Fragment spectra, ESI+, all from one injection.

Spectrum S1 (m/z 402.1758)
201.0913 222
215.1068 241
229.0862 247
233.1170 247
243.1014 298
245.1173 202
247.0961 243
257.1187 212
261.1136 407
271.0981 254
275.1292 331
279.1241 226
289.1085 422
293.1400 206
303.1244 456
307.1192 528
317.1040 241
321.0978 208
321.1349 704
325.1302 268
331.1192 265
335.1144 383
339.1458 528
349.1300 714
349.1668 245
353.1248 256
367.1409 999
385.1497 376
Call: C18H28NO9+; most likely C18H24O9 as [M+NH4]+. No structure assigned. Eluted at 4.8 min.

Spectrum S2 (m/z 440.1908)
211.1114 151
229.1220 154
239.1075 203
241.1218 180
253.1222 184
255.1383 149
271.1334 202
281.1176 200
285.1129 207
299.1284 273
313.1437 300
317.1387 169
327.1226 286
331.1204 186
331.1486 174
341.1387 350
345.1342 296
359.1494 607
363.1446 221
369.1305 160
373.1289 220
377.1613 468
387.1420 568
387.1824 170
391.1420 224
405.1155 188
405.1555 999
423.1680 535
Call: C21H30NO9+; most likely C21H26O9 as [M+NH4]+. No structure assigned. Eluted at 5.1 min.

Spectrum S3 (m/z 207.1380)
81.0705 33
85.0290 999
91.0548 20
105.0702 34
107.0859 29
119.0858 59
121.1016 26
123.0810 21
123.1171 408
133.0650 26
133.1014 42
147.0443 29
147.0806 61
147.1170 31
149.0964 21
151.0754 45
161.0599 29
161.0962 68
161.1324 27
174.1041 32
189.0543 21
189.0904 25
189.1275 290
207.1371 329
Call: Ion formula C13H19O2+; adduct and structure open. Eluted at 5.2 min.

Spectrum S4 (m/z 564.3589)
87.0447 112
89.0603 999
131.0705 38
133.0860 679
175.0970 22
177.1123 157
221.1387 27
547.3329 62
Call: Neutral formula C24H50O13 ([M+NH4]+); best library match dodecaethylene glycol, SMILES OCCOCCOCCOCCOCCOCCOCCOCCOCCOCCOCCOCCO. Eluted at 4.4 min.

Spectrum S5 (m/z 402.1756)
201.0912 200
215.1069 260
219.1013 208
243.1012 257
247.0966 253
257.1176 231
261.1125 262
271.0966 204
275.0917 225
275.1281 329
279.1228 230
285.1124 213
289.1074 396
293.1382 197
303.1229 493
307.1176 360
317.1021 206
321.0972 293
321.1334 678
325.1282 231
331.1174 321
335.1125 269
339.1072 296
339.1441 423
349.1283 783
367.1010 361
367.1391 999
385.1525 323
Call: C18H28NO9+; most likely C18H24O9 as [M+NH4]+. No structure assigned. Eluted at 4.3 min.

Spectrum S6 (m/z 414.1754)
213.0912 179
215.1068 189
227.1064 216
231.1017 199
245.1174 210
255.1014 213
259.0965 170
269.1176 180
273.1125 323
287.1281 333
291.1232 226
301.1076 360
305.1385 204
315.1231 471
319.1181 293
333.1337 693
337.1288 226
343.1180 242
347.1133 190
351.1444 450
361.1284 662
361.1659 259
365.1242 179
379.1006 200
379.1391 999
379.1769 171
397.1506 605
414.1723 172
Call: C19H28NO9+; most likely C19H24O9 as [M+NH4]+. No structure assigned. Eluted at 4.5 min.

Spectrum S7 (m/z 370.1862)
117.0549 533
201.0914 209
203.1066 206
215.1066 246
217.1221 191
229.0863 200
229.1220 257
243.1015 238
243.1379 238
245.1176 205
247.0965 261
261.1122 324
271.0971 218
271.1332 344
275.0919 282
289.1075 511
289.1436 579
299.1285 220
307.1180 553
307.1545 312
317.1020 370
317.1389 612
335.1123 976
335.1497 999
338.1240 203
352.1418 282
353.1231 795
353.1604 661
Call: C18H28NO7+; most likely C18H24O7 as [M+NH4]+. No structure assigned. Eluted at 4.6 min.

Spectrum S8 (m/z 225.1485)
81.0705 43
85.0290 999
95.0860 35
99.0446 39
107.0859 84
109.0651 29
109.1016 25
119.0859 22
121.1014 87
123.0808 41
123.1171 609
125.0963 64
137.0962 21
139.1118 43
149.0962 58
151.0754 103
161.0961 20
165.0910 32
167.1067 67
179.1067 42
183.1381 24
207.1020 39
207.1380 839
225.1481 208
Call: C13H21O3+; most likely C13H20O3 as [M+H]+. No structure assigned. Eluted at 5.1 min.

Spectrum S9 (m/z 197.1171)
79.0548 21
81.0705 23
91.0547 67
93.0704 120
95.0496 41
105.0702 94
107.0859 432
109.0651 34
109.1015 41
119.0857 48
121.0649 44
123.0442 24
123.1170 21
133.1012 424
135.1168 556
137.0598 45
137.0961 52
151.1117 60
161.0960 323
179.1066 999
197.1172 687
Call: Putatively Loliolide (C11H16O3, [M+H]+): CC1(C)CC(O)CC2(C)OC(=O)C=C12. Eluted at 4.6 min.

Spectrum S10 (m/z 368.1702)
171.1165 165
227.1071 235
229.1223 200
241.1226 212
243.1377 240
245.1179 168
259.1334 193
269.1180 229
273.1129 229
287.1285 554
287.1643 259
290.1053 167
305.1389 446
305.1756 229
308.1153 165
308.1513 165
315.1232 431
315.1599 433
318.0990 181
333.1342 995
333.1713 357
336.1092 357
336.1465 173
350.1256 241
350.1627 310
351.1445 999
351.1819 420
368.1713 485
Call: C18H26NO7+; most likely C18H22O7 as [M+NH4]+. No structure assigned. Eluted at 5.0 min.

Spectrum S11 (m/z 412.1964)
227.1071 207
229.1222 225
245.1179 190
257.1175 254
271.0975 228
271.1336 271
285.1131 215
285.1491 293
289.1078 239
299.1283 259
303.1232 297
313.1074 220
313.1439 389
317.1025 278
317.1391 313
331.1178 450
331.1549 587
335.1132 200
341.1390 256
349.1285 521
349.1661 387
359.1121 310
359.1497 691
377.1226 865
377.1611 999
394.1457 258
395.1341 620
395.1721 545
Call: C20H30NO8+; most likely C20H26O8 as [M+NH4]+. No structure assigned. Eluted at 4.8 min.

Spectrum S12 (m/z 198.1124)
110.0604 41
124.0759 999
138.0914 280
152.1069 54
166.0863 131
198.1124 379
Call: C10H16NO3+; most likely C10H15NO3 as [M+H]+. No structure assigned. Eluted at 5.0 min.

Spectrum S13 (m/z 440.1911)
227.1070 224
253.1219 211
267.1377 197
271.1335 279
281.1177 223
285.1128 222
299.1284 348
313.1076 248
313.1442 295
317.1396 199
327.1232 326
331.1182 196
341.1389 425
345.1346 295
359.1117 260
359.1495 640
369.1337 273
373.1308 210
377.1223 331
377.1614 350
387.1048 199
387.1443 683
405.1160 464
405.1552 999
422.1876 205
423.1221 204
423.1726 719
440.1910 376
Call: C21H30NO9+; most likely C21H26O9 as [M+NH4]+. No structure assigned. Eluted at 4.6 min.

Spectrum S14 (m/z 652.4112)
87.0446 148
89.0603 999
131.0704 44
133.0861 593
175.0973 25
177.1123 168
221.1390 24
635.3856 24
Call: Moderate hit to HO-PEG14-OH, OCCOCCOCCOCCOCCOCCOCCOCCOCCOCCOCCOCCOCCOCCO; C28H58O15 as [M+NH4]+. The formula is firmer than the structure. Eluted at 4.7 min.

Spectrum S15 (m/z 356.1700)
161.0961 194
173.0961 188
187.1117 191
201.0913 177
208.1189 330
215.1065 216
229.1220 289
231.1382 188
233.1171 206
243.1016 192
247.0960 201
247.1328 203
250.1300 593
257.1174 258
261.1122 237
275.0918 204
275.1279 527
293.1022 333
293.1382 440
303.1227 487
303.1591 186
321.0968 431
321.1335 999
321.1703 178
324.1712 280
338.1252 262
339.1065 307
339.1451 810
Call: Ion formula C17H26NO7+; adduct and structure open. Eluted at 4.5 min.

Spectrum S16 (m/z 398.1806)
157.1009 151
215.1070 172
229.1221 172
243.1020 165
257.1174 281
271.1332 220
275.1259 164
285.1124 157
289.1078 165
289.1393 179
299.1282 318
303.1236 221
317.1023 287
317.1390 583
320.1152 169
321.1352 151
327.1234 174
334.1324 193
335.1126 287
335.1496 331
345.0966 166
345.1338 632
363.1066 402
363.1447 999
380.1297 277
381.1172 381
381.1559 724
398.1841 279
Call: C19H28NO8+; most likely C19H24O8 as [M+NH4]+. No structure assigned. Eluted at 4.4 min.

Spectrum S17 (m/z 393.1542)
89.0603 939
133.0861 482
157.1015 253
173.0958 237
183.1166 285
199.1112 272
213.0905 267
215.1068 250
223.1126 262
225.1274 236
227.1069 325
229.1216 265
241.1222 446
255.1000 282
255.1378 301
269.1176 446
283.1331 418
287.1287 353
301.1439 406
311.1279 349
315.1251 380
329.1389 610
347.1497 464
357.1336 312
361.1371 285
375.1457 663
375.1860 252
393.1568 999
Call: Ion formula C20H25O8+; adduct and structure open. Eluted at 5.1 min.

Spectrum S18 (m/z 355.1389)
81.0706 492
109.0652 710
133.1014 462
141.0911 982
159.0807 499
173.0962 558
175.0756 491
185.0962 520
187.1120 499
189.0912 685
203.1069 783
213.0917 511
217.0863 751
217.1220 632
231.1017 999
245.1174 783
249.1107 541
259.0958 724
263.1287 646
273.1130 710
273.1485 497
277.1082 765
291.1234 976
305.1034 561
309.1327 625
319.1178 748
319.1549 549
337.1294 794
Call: C17H23O8+; most likely C17H22O8 as [M+H]+. No structure assigned. Eluted at 5.1 min.
Ranked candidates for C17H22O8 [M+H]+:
0.15 COC(=O)C1C2(C)C(=O)OC(O)C2(C)C2(O)CCC3(C)OC(=O)CC132
0.85 something else

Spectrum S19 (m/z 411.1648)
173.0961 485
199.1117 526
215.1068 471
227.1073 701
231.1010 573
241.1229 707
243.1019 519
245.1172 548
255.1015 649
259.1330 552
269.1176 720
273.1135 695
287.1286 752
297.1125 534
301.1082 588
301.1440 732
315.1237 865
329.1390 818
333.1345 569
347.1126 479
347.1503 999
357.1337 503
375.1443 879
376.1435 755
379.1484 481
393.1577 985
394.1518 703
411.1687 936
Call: C20H27O9+; most likely C20H26O9 as [M+H]+. No structure assigned. Eluted at 4.8 min.

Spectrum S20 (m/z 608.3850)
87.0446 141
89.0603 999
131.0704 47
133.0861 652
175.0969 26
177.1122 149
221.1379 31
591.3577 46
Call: C26H54O14, [M+NH4]+: HO-PEG13-OH or an isomer (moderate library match). C(COCCOCCOCCOCCOCCOCCOCCOCCOCCOCCO)OCCOCCO. Eluted at 4.5 min.

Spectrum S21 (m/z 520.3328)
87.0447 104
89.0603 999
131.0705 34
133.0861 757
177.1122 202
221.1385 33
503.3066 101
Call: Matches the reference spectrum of undecaethylene glycol. Formula C22H46O12, ion [M+NH4]+, structure OCCOCCOCCOCCOCCOCCOCCOCCOCCOCCOCCO. Compound class: Organic oxygen compounds > Organooxygen compounds. Eluted at 4.3 min.

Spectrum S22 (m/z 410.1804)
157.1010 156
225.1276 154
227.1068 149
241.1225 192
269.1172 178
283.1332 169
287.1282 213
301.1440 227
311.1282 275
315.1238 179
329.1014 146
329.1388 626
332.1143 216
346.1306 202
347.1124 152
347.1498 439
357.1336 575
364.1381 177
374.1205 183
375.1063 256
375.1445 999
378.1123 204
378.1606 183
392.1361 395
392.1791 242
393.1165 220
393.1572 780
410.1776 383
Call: Ion formula C20H28NO8+; adduct and structure open. Eluted at 4.6 min.

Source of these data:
Source given for the study: environmental samples
Mass spectrometer: Q Exactive
Preparation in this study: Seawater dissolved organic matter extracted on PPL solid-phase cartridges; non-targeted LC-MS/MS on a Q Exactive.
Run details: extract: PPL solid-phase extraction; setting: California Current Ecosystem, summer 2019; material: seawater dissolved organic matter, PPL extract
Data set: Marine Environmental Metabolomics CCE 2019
